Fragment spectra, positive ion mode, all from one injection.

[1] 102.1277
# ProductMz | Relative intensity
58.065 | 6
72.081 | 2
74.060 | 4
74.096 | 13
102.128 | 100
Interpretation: Likely formula C6H15N ([M+H]+, ion C6H16N+). Class: Organonitrogen compounds. Retention time: 1375 s.
Annotated peaks: 58.065: C3H8N+ loss of C3H8; 72.081: C4H10N+ loss of C2H6; 74.096: C4H12N+ loss of C2H4; 102.128: C6H16N+ precursor
Candidates for C6H15N [M+H]+, with the chance of each: Triethylamine, CCN(CC)CC, p=45%; other, p=55%

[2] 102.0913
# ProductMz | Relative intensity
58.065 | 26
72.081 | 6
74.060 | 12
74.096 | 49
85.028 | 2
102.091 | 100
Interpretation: The ion is C5H12NO+. Retention time: 1379 s.
Annotated peaks: 58.065: C3H8N+ loss of C2H4O; 72.081: C4H10N+ loss of CH2O; 74.060: C3H8NO+ loss of C2H4; 74.096: C4H12N+ loss of CO; 102.091: C5H12NO+ precursor

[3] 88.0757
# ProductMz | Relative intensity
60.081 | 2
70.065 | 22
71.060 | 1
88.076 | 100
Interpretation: Likely formula C4H9NO ([M+H]+, ion C4H10NO+). Retention time: 1383 s.
Annotated peaks: 60.081: C3H10N+ loss of CO; 70.065: C4H8N+ loss of H2O; 88.076: C4H10NO+ precursor
Candidates for C4H9NO [M+H]+, with the chance of each: Morpholine, C1COCCN1, p=32%; 2-(1-Aziridinyl)ethanol, OCCN1CC1, p=9%; Dimethylacetamide, CC(=O)N(C)C, p=4%; other, p=55%

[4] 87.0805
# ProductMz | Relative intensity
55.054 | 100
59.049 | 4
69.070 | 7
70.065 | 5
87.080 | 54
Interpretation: Likely formula C5H10O ([M+H]+, ion C5H11O+). Class: Organooxygen compounds. Retention time: 1384 s.
Annotated peaks: 55.054: C4H7+ loss of CH4O; 59.049: C3H7O+ loss of C2H4; 69.070: C5H9+ loss of H2O
Candidates for C5H10O [M+H]+, with the chance of each: Pentanal, CCCCC=O, p=6%; 2-Pentanone, CCCC(C)=O, p=5%; Isovaleraldehyde, CC(C)CC=O, p=5%; other, p=84%

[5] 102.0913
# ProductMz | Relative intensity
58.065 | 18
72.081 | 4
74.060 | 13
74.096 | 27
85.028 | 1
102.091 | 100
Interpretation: The ion is C5H12NO+. Retention time: 1390 s.
Annotated peaks: 58.065: C3H8N+ loss of C2H4O; 72.081: C4H10N+ loss of CH2O; 74.060: C3H8NO+ loss of C2H4; 74.096: C4H12N+ loss of CO; 102.091: C5H12NO+ precursor

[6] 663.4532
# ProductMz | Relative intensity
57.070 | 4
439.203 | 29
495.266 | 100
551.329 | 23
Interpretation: [M+H]+ of Tris(2,4-di-tert-butylphenyl)phosphate (C42H63O4P); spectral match. CC(C)(C)c1ccc(OP(=O)(Oc2ccc(C(C)(C)C)cc2C(C)(C)C)Oc2ccc(C(C)(C)C)cc2C(C)(C)C)c(C(C)(C)C)c1. Class: Organic phosphoric acids and derivatives. Retention time: 1393 s.
Annotated peaks: 439.203: C26H32O4P+; 495.266: C30H40O4P+; 551.329: C34H48O4P+

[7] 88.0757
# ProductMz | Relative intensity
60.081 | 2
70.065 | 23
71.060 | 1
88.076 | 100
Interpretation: Likely formula C4H9NO ([M+H]+, ion C4H10NO+). Retention time: 1394 s.
Annotated peaks: 60.081: C3H10N+ loss of CO; 70.065: C4H8N+ loss of H2O; 88.076: C4H10NO+ precursor
Candidates for C4H9NO [M+H]+, with the chance of each: Morpholine, C1COCCN1, p=32%; 2-(1-Aziridinyl)ethanol, OCCN1CC1, p=9%; Dimethylacetamide, CC(=O)N(C)C, p=4%; other, p=55%

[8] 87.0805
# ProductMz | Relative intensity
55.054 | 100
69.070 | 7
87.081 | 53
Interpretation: Likely formula C5H10O ([M+H]+, ion C5H11O+). Class: Organooxygen compounds. Retention time: 1395 s.
Annotated peaks: 55.054: C4H7+ loss of CH4O; 69.070: C5H9+ loss of H2O; 87.081: C5H11O+ precursor
Candidates for C5H10O [M+H]+, with the chance of each: Pentanal, CCCCC=O, p=6%; 2-Pentanone, CCCC(C)=O, p=5%; Isovaleraldehyde, CC(C)CC=O, p=5%; other, p=84%

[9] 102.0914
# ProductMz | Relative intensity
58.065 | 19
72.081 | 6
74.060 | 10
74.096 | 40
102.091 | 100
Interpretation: The ion is C5H12NO+. Retention time: 1402 s.
Annotated peaks: 58.065: C3H8N+ loss of C2H4O; 72.081: C4H10N+ loss of CH2O; 74.060: C3H8NO+ loss of C2H4; 74.096: C4H12N+ loss of CO; 102.091: C5H12NO+ precursor

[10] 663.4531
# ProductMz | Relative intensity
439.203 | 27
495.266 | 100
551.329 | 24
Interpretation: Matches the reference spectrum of Tris(2,4-di-tert-butylphenyl)phosphate. Formula C42H63O4P, ion [M+H]+, structure CC(C)(C)c1ccc(OP(=O)(Oc2ccc(C(C)(C)C)cc2C(C)(C)C)Oc2ccc(C(C)(C)C)cc2C(C)(C)C)c(C(C)(C)C)c1. Compound class: Organic acids and derivatives / Organic phosphoric acids and derivatives. Retention time: 1404 s.
Annotated peaks: 439.203: C26H32O4P+; 495.266: C30H40O4P+; 551.329: C34H48O4P+

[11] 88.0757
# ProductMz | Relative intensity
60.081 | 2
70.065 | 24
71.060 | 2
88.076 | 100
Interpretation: Likely formula C4H9NO ([M+H]+, ion C4H10NO+). Retention time: 1405 s.
Annotated peaks: 60.081: C3H10N+ loss of CO; 70.065: C4H8N+ loss of H2O; 88.076: C4H10NO+ precursor
Candidates for C4H9NO [M+H]+, with the chance of each: Morpholine, C1COCCN1, p=32%; 2-(1-Aziridinyl)ethanol, OCCN1CC1, p=9%; Dimethylacetamide, CC(=O)N(C)C, p=4%; other, p=55%

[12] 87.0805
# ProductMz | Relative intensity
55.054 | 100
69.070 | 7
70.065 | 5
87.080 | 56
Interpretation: Likely formula C5H10O ([M+H]+, ion C5H11O+). Retention time: 1407 s.
Annotated peaks: 55.054: C4H7+ loss of CH4O; 69.070: C5H9+ loss of H2O; 87.080: C5H11O+ precursor
Candidates for C5H10O [M+H]+, with the chance of each: 2-Pentanone, CCCC(C)=O, p=8%; 2-methylbutanal, CCC(C)C=O, p=5%; Isovaleraldehyde, CC(C)CC=O, p=4%; Methyl isopropyl ketone, CC(=O)C(C)C, p=4%; other, p=79%

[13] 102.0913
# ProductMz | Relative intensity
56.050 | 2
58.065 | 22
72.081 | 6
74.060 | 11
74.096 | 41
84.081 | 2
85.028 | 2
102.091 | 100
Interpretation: The ion is C5H12NO+. Retention time: 1413 s.
Annotated peaks: 56.050: C3H6N+ loss of C2H6O; 58.065: C3H8N+ loss of C2H4O; 72.081: C4H10N+ loss of CH2O; 74.060: C3H8NO+ loss of C2H4; 74.096: C4H12N+ loss of CO; 84.081: C5H10N+ loss of H2O; 102.091: C5H12NO+ precursor

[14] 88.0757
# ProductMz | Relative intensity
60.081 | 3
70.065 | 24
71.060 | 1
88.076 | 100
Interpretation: Likely formula C4H9NO ([M+H]+, ion C4H10NO+). Retention time: 1415 s.
Annotated peaks: 60.081: C3H10N+ loss of CO; 70.065: C4H8N+ loss of H2O; 88.076: C4H10NO+ precursor
Candidates for C4H9NO [M+H]+, with the chance of each: Morpholine, C1COCCN1, p=32%; 2-(1-Aziridinyl)ethanol, OCCN1CC1, p=9%; Dimethylacetamide, CC(=O)N(C)C, p=4%; other, p=55%

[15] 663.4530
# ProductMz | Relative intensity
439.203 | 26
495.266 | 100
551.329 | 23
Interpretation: Tris(2,4-di-tert-butylphenyl)phosphate, C42H63O4P, [M+H]+, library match (level 2). SMILES O=P(Oc1ccc(C(C)(C)C)cc1C(C)(C)C)(Oc1ccc(C(C)(C)C)cc1C(C)(C)C)Oc1ccc(C(C)(C)C)cc1C(C)(C)C Regioisomers cannot be ruled out by MS2. Compound class: Organic phosphoric acids and derivatives. Retention time: 1417 s.
Annotated peaks: 439.203: C26H32O4P+; 495.266: C30H40O4P+; 551.329: C34H48O4P+

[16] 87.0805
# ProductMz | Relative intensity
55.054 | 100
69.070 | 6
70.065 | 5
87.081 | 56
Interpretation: Likely formula C5H10O ([M+H]+, ion C5H11O+). Class: Organooxygen compounds. Retention time: 1420 s.
Annotated peaks: 55.054: C4H7+ loss of CH4O; 69.070: C5H9+ loss of H2O; 87.081: C5H11O+ precursor
Candidates for C5H10O [M+H]+, with the chance of each: Pentanal, CCCCC=O, p=6%; 2-Pentanone, CCCC(C)=O, p=5%; Isovaleraldehyde, CC(C)CC=O, p=5%; other, p=84%

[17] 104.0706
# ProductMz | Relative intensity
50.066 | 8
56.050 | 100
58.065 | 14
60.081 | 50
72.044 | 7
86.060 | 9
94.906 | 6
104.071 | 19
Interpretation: The ion is C4H10NO2+. Retention time: 1421 s.
Annotated peaks: 56.050: C3H6N+ loss of CH4O2; 58.065: C3H8N+ loss of CH2O2; 60.081: C3H10N+ loss of CO2; 72.044: C3H6NO+ loss of CH4O; 86.060: C4H8NO+ loss of H2O; 104.071: C4H10NO2+ precursor

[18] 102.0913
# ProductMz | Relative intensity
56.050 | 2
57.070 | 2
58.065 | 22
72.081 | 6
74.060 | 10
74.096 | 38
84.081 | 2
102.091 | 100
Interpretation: The ion is C5H12NO+. Retention time: 1424 s.
Annotated peaks: 56.050: C3H6N+ loss of C2H6O; 57.070: C4H9+ loss of CH3NO; 58.065: C3H8N+ loss of C2H4O; 72.081: C4H10N+ loss of CH2O; 74.060: C3H8NO+ loss of C2H4; 74.096: C4H12N+ loss of CO; 84.081: C5H10N+ loss of H2O; 102.091: C5H12NO+ precursor

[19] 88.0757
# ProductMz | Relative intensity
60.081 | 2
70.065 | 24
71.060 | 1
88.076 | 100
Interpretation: Likely formula C4H9NO ([M+H]+, ion C4H10NO+). Retention time: 1426 s.
Annotated peaks: 60.081: C3H10N+ loss of CO; 70.065: C4H8N+ loss of H2O; 88.076: C4H10NO+ precursor
Candidates for C4H9NO [M+H]+, with the chance of each: Morpholine, C1COCCN1, p=32%; 2-(1-Aziridinyl)ethanol, OCCN1CC1, p=9%; Dimethylacetamide, CC(=O)N(C)C, p=4%; other, p=55%

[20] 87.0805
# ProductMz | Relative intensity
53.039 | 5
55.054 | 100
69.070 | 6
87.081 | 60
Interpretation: Likely formula C5H10O ([M+H]+, ion C5H11O+). Class: Organooxygen compounds. Retention time: 1432 s.
Annotated peaks: 53.039: C4H5+ loss of CH6O; 55.054: C4H7+ loss of CH4O; 69.070: C5H9+ loss of H2O; 87.081: C5H11O+ precursor
Candidates for C5H10O [M+H]+, with the chance of each: Pentanal, CCCCC=O, p=6%; 2-Pentanone, CCCC(C)=O, p=5%; Isovaleraldehyde, CC(C)CC=O, p=5%; other, p=84%

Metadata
Acquired on: Q Exactive HF
Setting: river, Luxembourg monitoring
Method: LC-HRMS Q Exactive HF, positive mode
Material: river surface water
Extract: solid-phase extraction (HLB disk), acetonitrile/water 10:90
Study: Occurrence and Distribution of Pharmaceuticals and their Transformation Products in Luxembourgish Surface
